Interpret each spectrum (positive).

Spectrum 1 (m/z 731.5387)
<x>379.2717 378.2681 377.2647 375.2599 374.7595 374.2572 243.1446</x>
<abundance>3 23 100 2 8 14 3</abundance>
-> Ion formula C42H76NaO8+; adduct and structure open. Confidence 0.99. RT 7.7 min.
Annotated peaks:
- 377.2647: C21H38NaO4+

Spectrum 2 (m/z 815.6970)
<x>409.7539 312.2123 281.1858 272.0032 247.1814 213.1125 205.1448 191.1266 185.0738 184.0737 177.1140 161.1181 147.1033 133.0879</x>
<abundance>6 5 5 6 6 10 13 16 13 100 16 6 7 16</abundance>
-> [M+H]+ of SM 42:1;O2, C47H95N2O6P (rule-based lipid annotation). RT 8.5 min.
Annotated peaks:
- 281.1858: C15H25N2O3+
- 184.0737: C5H15NO4P+
- 161.1181: C8H17O3+

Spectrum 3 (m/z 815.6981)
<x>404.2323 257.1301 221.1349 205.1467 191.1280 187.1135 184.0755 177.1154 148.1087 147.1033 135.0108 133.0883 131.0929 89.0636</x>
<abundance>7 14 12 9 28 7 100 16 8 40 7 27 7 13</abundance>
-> Lipid: SM 42:1;O2 (C47H95N2O6P, [M+H]+). RT 8.5 min.
Annotated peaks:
- 184.0755: C12H10NO+
- 147.1033: C10H13N+•

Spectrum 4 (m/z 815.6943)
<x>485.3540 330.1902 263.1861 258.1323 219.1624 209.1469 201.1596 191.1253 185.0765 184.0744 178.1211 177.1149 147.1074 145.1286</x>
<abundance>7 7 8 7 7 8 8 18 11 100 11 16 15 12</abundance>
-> Lipid: SM 42:1;O2 (C47H95N2O6P, [M+H]+). RT 8.5 min.
Annotated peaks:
- 201.1596: C10H21N2O2+
- 184.0744: C5H15NO4P+

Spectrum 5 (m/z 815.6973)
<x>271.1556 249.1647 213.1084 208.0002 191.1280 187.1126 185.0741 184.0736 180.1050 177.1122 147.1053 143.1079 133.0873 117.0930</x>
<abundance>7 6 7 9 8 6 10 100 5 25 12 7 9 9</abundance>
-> Lipid: SM 42:1;O2 (C47H95N2O6P, [M+H]+). RT 9.1 min.
Annotated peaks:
- 249.1647: C19H21+
- 208.0002: C5H7NO6P+
- 187.1126: C13H15O+
- 184.0736: C5H15NO4P+
- 143.1079: C8H15O2+

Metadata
Sample origin: Mus musculus
Instrument: maXis 4G
Preparation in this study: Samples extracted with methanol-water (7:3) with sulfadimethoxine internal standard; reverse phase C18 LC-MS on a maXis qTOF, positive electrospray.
Treatment: glycocholic acid gavage
Extract: methanol-water (7:3)
Material: feces
Time: time point 1
Data set: Bile acids gavage experiment
